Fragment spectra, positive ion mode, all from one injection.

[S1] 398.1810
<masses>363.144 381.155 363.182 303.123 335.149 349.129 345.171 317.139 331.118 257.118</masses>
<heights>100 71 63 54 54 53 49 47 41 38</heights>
<ion>"C19H23O7+ (H2O + NH3 lost)" "C19H25O8+ (NH3 lost)" "" "C17H19O5+ (C2H9NO3 lost)" "C18H23O6+ (CH5NO2 lost)" "C18H21O7+ (CH7NO lost)" "" "C18H21O5+ (CH7NO3 lost)" "C18H19O6+ (CH9NO2 lost)" "C16H17O3+"</ion>
Call: C19H28NO8+; most likely C19H24O8 as [M+NH4]+. No structure assigned. Confidence 0.98. Retention 6.2 min.

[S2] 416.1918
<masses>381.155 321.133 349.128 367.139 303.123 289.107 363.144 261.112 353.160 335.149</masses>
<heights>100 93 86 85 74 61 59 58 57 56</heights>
<ion>"C19H25O8+ (H2O + NH3 lost)" "C17H21O6+ (C2H9NO3 lost)" "C18H21O7+ (CH9NO2 lost)" "C18H23O8+ (CH7NO lost)" "C17H19O5+" "C16H17O5+" "C19H23O7+ (2 H2O + NH3 lost)" "" "C18H25O7+ (CH5NO2 lost)" "C18H23O6+ (CH7NO3 lost)"</ion>
Call: C19H30NO9+; most likely C19H26O9 as [M+NH4]+. No structure assigned. Confidence 0.98. Retention 6.3 min.

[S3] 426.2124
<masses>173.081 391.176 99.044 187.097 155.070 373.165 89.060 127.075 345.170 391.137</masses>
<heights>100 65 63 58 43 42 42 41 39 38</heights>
<ion>"C8H13O4+" "C21H27O7+ (H2O + NH3 lost)" "C5H7O2+" "C9H15O4+" "C8H11O3+" "C21H25O6+ (2 H2O + NH3 lost)" "C4H9O2+" "C7H11O2+" "C20H25O5+ (CH7NO3 lost)" ""</ion>
Call: C21H32NO8+; most likely C21H28O8 as [M+NH4]+. No structure assigned. Confidence 0.95. Retention 6.3 min.

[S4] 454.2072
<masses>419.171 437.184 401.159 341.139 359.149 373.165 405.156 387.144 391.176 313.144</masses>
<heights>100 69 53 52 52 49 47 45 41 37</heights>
<ion>"C22H27O8+ (H2O + NH3 lost)" "" "C22H25O7+ (2 H2O + NH3 lost)" "C20H21O5+" "C20H23O6+ (C2H9NO3 lost)" "C21H25O6+ (CH7NO3 lost)" "C21H25O8+ (CH7NO lost)" "C21H23O7+ (CH9NO2 lost)" "C21H27O7+ (CH5NO2 lost)" "C19H21O4+"</ion>
Call: Ion formula C22H32NO9+; adduct and structure open. Confidence 1.00. Retention 6.3 min.

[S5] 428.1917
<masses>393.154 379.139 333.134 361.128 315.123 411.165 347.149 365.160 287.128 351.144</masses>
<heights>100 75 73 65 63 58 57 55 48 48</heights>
<ion>"C20H25O8+ (H2O + NH3 lost)" "C19H23O8+ (CH7NO lost)" "C18H21O6+ (C2H9NO3 lost)" "C19H21O7+ (CH9NO2 lost)" "C18H19O5+" "C20H27O9+ (NH3 lost)" "C19H23O6+ (CH7NO3 lost)" "C19H25O7+ (CH5NO2 lost)" "C17H19O4+" "C18H23O7+ (C2H7NO2 lost)"</ion>
Call: C20H30NO9+; most likely C20H26O9 as [M+NH4]+. No structure assigned. Confidence 0.96. Retention 6.3 min.

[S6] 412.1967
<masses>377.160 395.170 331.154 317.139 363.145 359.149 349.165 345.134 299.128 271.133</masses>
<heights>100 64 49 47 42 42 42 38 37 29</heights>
<ion>"C20H25O7+ (H2O + NH3 lost)" "C20H27O8+ (NH3 lost)" "C19H23O5+ (CH7NO3 lost)" "C18H21O5+ (C2H9NO3 lost)" "C19H23O7+ (CH7NO lost)" "C20H23O6+ (2 H2O + NH3 lost)" "C19H25O6+ (CH5NO2 lost)" "C19H21O6+ (CH9NO2 lost)" "C18H19O4+" "C17H19O3+"</ion>
Call: C20H30NO8+; most likely C20H26O8 as [M+NH4]+. No structure assigned. Confidence 0.96. Retention 6.3 min.

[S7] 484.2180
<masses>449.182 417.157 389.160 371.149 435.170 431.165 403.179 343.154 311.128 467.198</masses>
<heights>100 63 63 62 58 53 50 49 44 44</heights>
<ion>"C23H29O9+ (H2O + NH3 lost)" "" "C21H25O7+ (C2H9NO3 lost)" "C21H23O6+" "" "" "" "C20H23O5+" "" ""</ion>
Call: C23H34NO10+; most likely C23H30O10 as [M+NH4]+. No structure assigned. Confidence 0.95. Retention 6.3 min.

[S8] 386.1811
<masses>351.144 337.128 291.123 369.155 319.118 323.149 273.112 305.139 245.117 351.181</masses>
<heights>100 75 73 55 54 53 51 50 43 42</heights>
<ion>"C18H23O7+ (H2O + NH3 lost)" "C17H21O7+ (CH7NO lost)" "C16H19O5+ (C2H9NO3 lost)" "C18H25O8+ (NH3 lost)" "C17H19O6+ (CH9NO2 lost)" "C17H23O6+ (CH5NO2 lost)" "C16H17O4+" "C17H21O5+ (CH7NO3 lost)" "C15H17O3+" ""</ion>
Call: C18H28NO8+; most likely C18H24O8 as [M+NH4]+. No structure assigned. Confidence 0.99. Retention 6.3 min.

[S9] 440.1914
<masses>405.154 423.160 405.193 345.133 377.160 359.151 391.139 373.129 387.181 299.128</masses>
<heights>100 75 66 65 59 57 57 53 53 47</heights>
<ion>"C21H25O8+ (H2O + NH3 lost)" "" "" "C19H21O6+ (C2H9NO3 lost)" "C20H25O7+ (CH5NO2 lost)" "" "C20H23O8+ (CH7NO lost)" "C20H21O7+ (CH9NO2 lost)" "" "C18H19O4+"</ion>
Call: C21H30NO9+; most likely C21H26O9 as [M+NH4]+. No structure assigned. Confidence 0.98. Retention 6.3 min.

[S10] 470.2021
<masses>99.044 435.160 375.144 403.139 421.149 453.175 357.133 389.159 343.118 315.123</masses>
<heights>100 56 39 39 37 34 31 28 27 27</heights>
<ion>"C5H7O2+" "" "C20H23O7+ (C2H9NO3 lost)" "C21H23O8+ (CH9NO2 lost)" "C21H25O9+ (CH7NO lost)" "C22H29O10+ (NH3 lost)" "C20H21O6+" "C21H25O7+ (CH7NO3 lost)" "C19H19O6+" ""</ion>
Call: C22H32NO10+; most likely C22H28O10 as [M+NH4]+. No structure assigned. Confidence 0.92. Retention 6.4 min.

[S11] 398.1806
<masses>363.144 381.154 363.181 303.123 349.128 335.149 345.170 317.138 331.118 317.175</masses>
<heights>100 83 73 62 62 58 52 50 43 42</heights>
<ion>"C19H23O7+ (H2O + NH3 lost)" "C19H25O8+ (NH3 lost)" "" "C17H19O5+ (C2H9NO3 lost)" "C18H21O7+ (CH7NO lost)" "C18H23O6+ (CH5NO2 lost)" "" "C18H21O5+ (CH7NO3 lost)" "C18H19O6+ (CH9NO2 lost)" ""</ion>
Call: C19H28NO8+; most likely C19H24O8 as [M+NH4]+. No structure assigned. Confidence 0.98. Retention 6.4 min.

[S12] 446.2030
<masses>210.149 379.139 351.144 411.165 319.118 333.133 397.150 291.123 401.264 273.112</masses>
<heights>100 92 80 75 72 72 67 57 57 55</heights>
<ion>"C12H20NO2+" "C19H23O8+ (CH9NO2 lost)" "C18H23O7+ (C2H9NO3 lost)" "C20H27O9+ (H2O + NH3 lost)" "C17H19O6+" "C18H21O6+" "C19H25O9+ (CH7NO lost)" "" "" ""</ion>
Call: Ion formula C20H32NO10+; adduct and structure open. Confidence 0.97. Retention 6.4 min.

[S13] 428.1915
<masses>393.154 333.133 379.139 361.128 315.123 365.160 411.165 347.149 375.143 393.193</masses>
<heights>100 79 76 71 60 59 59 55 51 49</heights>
<ion>"C20H25O8+ (H2O + NH3 lost)" "C18H21O6+ (C2H9NO3 lost)" "C19H23O8+ (CH7NO lost)" "C19H21O7+ (CH9NO2 lost)" "C18H19O5+" "C19H25O7+ (CH5NO2 lost)" "C20H27O9+ (NH3 lost)" "C19H23O6+ (CH7NO3 lost)" "C20H23O7+ (2 H2O + NH3 lost)" ""</ion>
Call: C20H30NO9+; most likely C20H26O9 as [M+NH4]+. No structure assigned. Confidence 0.97. Retention 6.4 min.

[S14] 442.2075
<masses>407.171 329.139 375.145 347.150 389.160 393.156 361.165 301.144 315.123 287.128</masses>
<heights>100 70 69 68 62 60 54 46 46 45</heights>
<ion>"C21H27O8+ (H2O + NH3 lost)" "C19H21O5+" "C20H23O7+ (CH9NO2 lost)" "C19H23O6+ (C2H9NO3 lost)" "C21H25O7+ (2 H2O + NH3 lost)" "C20H25O8+ (CH7NO lost)" "C20H25O6+ (CH7NO3 lost)" "C18H21O4+" "C18H19O5+" ""</ion>
Call: Ion formula C21H32NO9+; adduct and structure open. Confidence 1.00. Retention 6.4 min.

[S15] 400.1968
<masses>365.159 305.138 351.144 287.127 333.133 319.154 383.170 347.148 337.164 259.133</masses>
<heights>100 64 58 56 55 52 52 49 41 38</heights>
<ion>"C19H25O7+ (H2O + NH3 lost)" "C17H21O5+ (C2H9NO3 lost)" "C18H23O7+ (CH7NO lost)" "C17H19O4+" "C18H21O6+ (CH9NO2 lost)" "C18H23O5+ (CH7NO3 lost)" "C19H27O8+ (NH3 lost)" "C19H23O6+ (2 H2O + NH3 lost)" "C18H25O6+ (CH5NO2 lost)" "C16H19O3+"</ion>
Call: Ion formula C19H30NO8+; adduct and structure open. Confidence 1.00. Retention 6.4 min.

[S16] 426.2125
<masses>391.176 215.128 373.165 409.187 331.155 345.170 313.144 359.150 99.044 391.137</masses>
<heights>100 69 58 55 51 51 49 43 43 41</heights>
<ion>"C21H27O7+ (H2O + NH3 lost)" "C11H19O4+" "C21H25O6+ (2 H2O + NH3 lost)" "C21H29O8+ (NH3 lost)" "C19H23O5+ (C2H9NO3 lost)" "C20H25O5+ (CH7NO3 lost)" "C19H21O4+" "C20H23O6+ (CH9NO2 lost)" "C5H7O2+" ""</ion>
Call: C21H32NO8+; most likely C21H28O8 as [M+NH4]+. No structure assigned. Confidence 0.91. Retention 6.4 min.

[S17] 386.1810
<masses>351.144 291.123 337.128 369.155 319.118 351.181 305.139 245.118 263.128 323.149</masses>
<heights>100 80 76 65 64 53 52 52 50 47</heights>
<ion>"C18H23O7+ (H2O + NH3 lost)" "C16H19O5+ (C2H9NO3 lost)" "C17H21O7+ (CH7NO lost)" "C18H25O8+ (NH3 lost)" "C17H19O6+ (CH9NO2 lost)" "" "C17H21O5+ (CH7NO3 lost)" "C15H17O3+" "C15H19O4+" "C17H23O6+ (CH5NO2 lost)"</ion>
Call: C18H28NO8+; most likely C18H24O8 as [M+NH4]+. No structure assigned. Confidence 0.99. Retention 6.4 min.

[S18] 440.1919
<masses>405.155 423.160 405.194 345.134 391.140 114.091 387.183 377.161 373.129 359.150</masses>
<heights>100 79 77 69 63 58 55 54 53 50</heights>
<ion>"C21H25O8+ (H2O + NH3 lost)" "" "" "C19H21O6+ (C2H9NO3 lost)" "C20H23O8+ (CH7NO lost)" "" "" "C20H25O7+ (CH5NO2 lost)" "C20H21O7+ (CH9NO2 lost)" "C20H23O6+ (CH7NO3 lost)"</ion>
Call: Ion formula C21H30NO9+; adduct and structure open. Confidence 0.99. Retention 6.4 min.

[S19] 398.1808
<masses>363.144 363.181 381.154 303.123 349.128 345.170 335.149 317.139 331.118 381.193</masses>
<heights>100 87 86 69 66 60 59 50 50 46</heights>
<ion>"C19H23O7+ (H2O + NH3 lost)" "" "C19H25O8+ (NH3 lost)" "C17H19O5+ (C2H9NO3 lost)" "C18H21O7+ (CH7NO lost)" "" "C18H23O6+ (CH5NO2 lost)" "C18H21O5+ (CH7NO3 lost)" "C18H19O6+ (CH9NO2 lost)" ""</ion>
Call: C19H28NO8+; most likely C19H24O8 as [M+NH4]+. No structure assigned. Confidence 0.97. Retention 6.5 min.

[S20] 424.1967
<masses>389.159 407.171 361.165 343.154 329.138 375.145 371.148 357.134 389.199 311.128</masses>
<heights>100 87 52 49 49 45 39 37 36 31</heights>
<ion>"C21H25O7+ (H2O + NH3 lost)" "C21H27O8+ (NH3 lost)" "C20H25O6+ (CH5NO2 lost)" "C20H23O5+ (CH7NO3 lost)" "C19H21O5+ (C2H9NO3 lost)" "C20H23O7+ (CH7NO lost)" "C21H23O6+ (2 H2O + NH3 lost)" "C20H21O6+ (CH9NO2 lost)" "" "C19H19O4+"</ion>
Call: C21H30NO8+; most likely C21H26O8 as [M+NH4]+. No structure assigned. Confidence 0.94. Retention 6.5 min.

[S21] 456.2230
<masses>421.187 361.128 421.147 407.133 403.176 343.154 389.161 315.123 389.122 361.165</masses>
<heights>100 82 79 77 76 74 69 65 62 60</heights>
<ion>"C22H29O8+ (H2O + NH3 lost)" "C19H21O7+ (C3H13NO2 lost)" "" "" "C22H27O7+ (2 H2O + NH3 lost)" "C20H23O5+" "C21H25O7+ (CH9NO2 lost)" "" "" "C20H25O6+ (C2H9NO3 lost)"</ion>
Call: C22H34NO9+; most likely C22H30O9 as [M+NH4]+. No structure assigned. Confidence 0.99. Retention 6.5 min.

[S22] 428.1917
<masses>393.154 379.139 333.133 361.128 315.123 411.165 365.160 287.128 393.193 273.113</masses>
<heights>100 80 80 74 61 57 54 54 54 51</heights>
<ion>"C20H25O8+ (H2O + NH3 lost)" "C19H23O8+ (CH7NO lost)" "C18H21O6+ (C2H9NO3 lost)" "C19H21O7+ (CH9NO2 lost)" "C18H19O5+" "C20H27O9+ (NH3 lost)" "C19H25O7+ (CH5NO2 lost)" "C17H19O4+" "" ""</ion>
Call: C20H30NO9+; most likely C20H26O9 as [M+NH4]+. No structure assigned. Confidence 0.95. Retention 6.5 min.

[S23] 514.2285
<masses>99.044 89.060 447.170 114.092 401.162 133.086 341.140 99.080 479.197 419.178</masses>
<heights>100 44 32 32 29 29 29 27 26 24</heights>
<ion>"C5H7O2+" "C4H9O2+" "" "" "" "C6H13O3+" "" "C6H11O+" "" "C18H29NO10+•"</ion>
Call: Ion formula C24H36NO11+; adduct and structure open. Confidence 0.96. Retention 6.5 min.

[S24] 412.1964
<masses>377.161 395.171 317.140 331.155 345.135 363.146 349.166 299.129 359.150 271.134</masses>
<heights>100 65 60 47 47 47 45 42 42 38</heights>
<ion>"C20H25O7+ (H2O + NH3 lost)" "C20H27O8+ (NH3 lost)" "C18H21O5+ (C2H9NO3 lost)" "C19H23O5+ (CH7NO3 lost)" "C19H21O6+ (CH9NO2 lost)" "" "C19H25O6+ (CH5NO2 lost)" "C18H19O4+" "C20H23O6+ (2 H2O + NH3 lost)" "C17H19O3+"</ion>
Call: C20H30NO8+; most likely C20H26O8 as [M+NH4]+. No structure assigned. Confidence 0.98. Retention 6.5 min.

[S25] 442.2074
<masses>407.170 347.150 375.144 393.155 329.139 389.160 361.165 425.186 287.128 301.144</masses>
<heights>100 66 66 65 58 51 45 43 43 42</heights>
<ion>"C21H27O8+ (H2O + NH3 lost)" "C19H23O6+ (C2H9NO3 lost)" "C20H23O7+ (CH9NO2 lost)" "C20H25O8+ (CH7NO lost)" "C19H21O5+" "C21H25O7+ (2 H2O + NH3 lost)" "C20H25O6+ (CH7NO3 lost)" "" "" "C18H21O4+"</ion>
Call: Ion formula C21H32NO9+; adduct and structure open. Confidence 1.00. Retention 6.5 min.

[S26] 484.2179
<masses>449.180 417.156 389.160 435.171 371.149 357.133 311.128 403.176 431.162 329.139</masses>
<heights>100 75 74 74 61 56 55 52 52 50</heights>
<ion>"C23H29O9+ (H2O + NH3 lost)" "C22H25O8+ (CH9NO2 lost)" "C21H25O7+ (C2H9NO3 lost)" "" "C21H23O6+" "C20H21O6+" "" "C22H27O7+ (CH7NO3 lost)" "" ""</ion>
Call: C23H34NO10+; most likely C23H30O10 as [M+NH4]+. No structure assigned. Confidence 0.95. Retention 6.5 min.

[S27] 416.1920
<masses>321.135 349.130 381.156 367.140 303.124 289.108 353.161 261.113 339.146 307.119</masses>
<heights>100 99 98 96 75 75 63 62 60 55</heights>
<ion>"C17H21O6+ (C2H9NO3 lost)" "C18H21O7+ (CH9NO2 lost)" "C19H25O8+ (H2O + NH3 lost)" "C18H23O8+ (CH7NO lost)" "" "C16H17O5+" "C18H25O7+ (CH5NO2 lost)" "" "" ""</ion>
Call: C19H30NO9+; most likely C19H26O9 as [M+NH4]+. No structure assigned. Confidence 0.99. Retention 6.5 min.

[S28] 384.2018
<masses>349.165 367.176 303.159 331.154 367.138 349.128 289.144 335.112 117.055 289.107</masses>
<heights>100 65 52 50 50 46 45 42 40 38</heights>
<ion>"C19H25O6+ (H2O + NH3 lost)" "C19H27O7+ (NH3 lost)" "C18H23O4+ (CH7NO3 lost)" "C19H23O5+ (2 H2O + NH3 lost)" "" "" "C17H21O4+ (C2H9NO3 lost)" "" "C5H9O3+" "C16H17O5+ (C3H13NO2 lost)"</ion>
Call: C19H30NO7+; most likely C19H26O7 as [M+NH4]+. No structure assigned. Confidence 0.97. Retention 6.5 min.

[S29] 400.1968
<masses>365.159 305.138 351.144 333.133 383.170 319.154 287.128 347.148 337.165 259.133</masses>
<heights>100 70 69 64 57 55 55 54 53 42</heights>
<ion>"C19H25O7+ (H2O + NH3 lost)" "C17H21O5+ (C2H9NO3 lost)" "C18H23O7+ (CH7NO lost)" "C18H21O6+ (CH9NO2 lost)" "C19H27O8+ (NH3 lost)" "C18H23O5+ (CH7NO3 lost)" "C17H19O4+" "C19H23O6+ (2 H2O + NH3 lost)" "C18H25O6+ (CH5NO2 lost)" "C16H19O3+"</ion>
Call: C19H30NO8+; most likely C19H26O8 as [M+NH4]+. No structure assigned. Confidence 0.99. Retention 6.5 min.

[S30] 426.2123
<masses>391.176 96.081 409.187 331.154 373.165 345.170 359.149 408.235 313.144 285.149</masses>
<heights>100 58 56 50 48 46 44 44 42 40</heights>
<ion>"C21H27O7+ (H2O + NH3 lost)" "" "C21H29O8+ (NH3 lost)" "C19H23O5+ (C2H9NO3 lost)" "C21H25O6+ (2 H2O + NH3 lost)" "C20H25O5+ (CH7NO3 lost)" "C20H23O6+ (CH9NO2 lost)" "" "C19H21O4+" "C18H21O3+"</ion>
Call: Ion formula C21H32NO8+; adduct and structure open. Confidence 1.00. Retention 6.5 min.

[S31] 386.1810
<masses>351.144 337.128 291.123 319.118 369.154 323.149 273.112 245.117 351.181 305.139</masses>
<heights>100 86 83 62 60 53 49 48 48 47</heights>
<ion>"C18H23O7+ (H2O + NH3 lost)" "C17H21O7+ (CH7NO lost)" "C16H19O5+ (C2H9NO3 lost)" "C17H19O6+ (CH9NO2 lost)" "C18H25O8+ (NH3 lost)" "C17H23O6+ (CH5NO2 lost)" "C16H17O4+" "C15H17O3+" "" "C17H21O5+ (CH7NO3 lost)"</ion>
Call: C18H28NO8+; most likely C18H24O8 as [M+NH4]+. No structure assigned. Confidence 0.99. Retention 6.5 min.

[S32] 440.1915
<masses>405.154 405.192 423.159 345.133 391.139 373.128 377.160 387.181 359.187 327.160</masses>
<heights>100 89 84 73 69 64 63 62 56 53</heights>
<ion>"C21H25O8+ (H2O + NH3 lost)" "" "" "C19H21O6+ (C2H9NO3 lost)" "C20H23O8+ (CH7NO lost)" "C20H21O7+ (CH9NO2 lost)" "C20H25O7+ (CH5NO2 lost)" "" "" "C20H23O4+"</ion>
Call: Ion formula C21H30NO9+; adduct and structure open. Confidence 0.99. Retention 6.6 min.

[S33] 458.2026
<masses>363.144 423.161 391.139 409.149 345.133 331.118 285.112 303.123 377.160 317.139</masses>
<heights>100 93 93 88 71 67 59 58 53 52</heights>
<ion>"C19H23O7+ (C2H9NO3 lost)" "" "C20H23O8+ (CH9NO2 lost)" "C20H25O9+ (CH7NO lost)" "C19H21O6+" "C18H19O6+" "" "" "C20H25O7+ (CH7NO3 lost)" "C18H21O5+"</ion>
Call: Ion formula C21H32NO10+; adduct and structure open. Confidence 1.00. Retention 6.6 min.

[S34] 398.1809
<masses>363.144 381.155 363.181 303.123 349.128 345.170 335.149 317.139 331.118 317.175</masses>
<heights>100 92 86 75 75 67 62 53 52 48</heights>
<ion>"C19H23O7+ (H2O + NH3 lost)" "C19H25O8+ (NH3 lost)" "" "C17H19O5+ (C2H9NO3 lost)" "C18H21O7+ (CH7NO lost)" "" "C18H23O6+ (CH5NO2 lost)" "C18H21O5+ (CH7NO3 lost)" "C18H19O6+ (CH9NO2 lost)" ""</ion>
Call: C19H28NO8+; most likely C19H24O8 as [M+NH4]+. No structure assigned. Confidence 0.99. Retention 6.6 min.

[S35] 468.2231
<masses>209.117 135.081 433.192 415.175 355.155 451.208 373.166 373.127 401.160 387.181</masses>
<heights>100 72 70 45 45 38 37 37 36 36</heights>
<ion>"C12H17O3+" "C9H11O+" "" "C23H27O7+ (2 H2O + NH3 lost)" "C21H23O5+" "" "" "C20H21O7+ (C3H13NO2 lost)" "C22H25O7+ (CH9NO2 lost)" "C22H27O6+ (CH7NO3 lost)"</ion>
Call: Ion formula C23H34NO9+; adduct and structure open. Confidence 1.00. Retention 6.6 min.

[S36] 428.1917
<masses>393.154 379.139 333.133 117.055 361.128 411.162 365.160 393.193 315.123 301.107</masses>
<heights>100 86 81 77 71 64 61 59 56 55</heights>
<ion>"C20H25O8+ (H2O + NH3 lost)" "C19H23O8+ (CH7NO lost)" "C18H21O6+ (C2H9NO3 lost)" "C5H9O3+" "C19H21O7+ (CH9NO2 lost)" "" "C19H25O7+ (CH5NO2 lost)" "" "C18H19O5+" "C17H17O5+"</ion>
Call: C20H30NO9+; most likely C20H26O9 as [M+NH4]+. No structure assigned. Confidence 0.98. Retention 6.6 min.

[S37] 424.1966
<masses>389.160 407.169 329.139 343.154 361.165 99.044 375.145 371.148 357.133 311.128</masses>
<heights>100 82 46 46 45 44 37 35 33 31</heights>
<ion>"C21H25O7+ (H2O + NH3 lost)" "" "C19H21O5+ (C2H9NO3 lost)" "C20H23O5+ (CH7NO3 lost)" "C20H25O6+ (CH5NO2 lost)" "C5H7O2+" "C20H23O7+ (CH7NO lost)" "C21H23O6+ (2 H2O + NH3 lost)" "C20H21O6+ (CH9NO2 lost)" "C19H19O4+"</ion>
Call: C21H30NO8+; most likely C21H26O8 as [M+NH4]+. No structure assigned. Confidence 0.94. Retention 6.6 min.

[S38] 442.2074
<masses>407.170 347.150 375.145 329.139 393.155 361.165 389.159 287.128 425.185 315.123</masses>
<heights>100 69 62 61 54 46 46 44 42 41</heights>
<ion>"C21H27O8+ (H2O + NH3 lost)" "C19H23O6+ (C2H9NO3 lost)" "C20H23O7+ (CH9NO2 lost)" "C19H21O5+" "C20H25O8+ (CH7NO lost)" "C20H25O6+ (CH7NO3 lost)" "C21H25O7+ (2 H2O + NH3 lost)" "" "" "C18H19O5+"</ion>
Call: C21H32NO9+; most likely C21H28O9 as [M+NH4]+. No structure assigned. Confidence 0.99. Retention 6.6 min.

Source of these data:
Source given for the study: environmental samples
Mass spectrometer: Q Exactive
Study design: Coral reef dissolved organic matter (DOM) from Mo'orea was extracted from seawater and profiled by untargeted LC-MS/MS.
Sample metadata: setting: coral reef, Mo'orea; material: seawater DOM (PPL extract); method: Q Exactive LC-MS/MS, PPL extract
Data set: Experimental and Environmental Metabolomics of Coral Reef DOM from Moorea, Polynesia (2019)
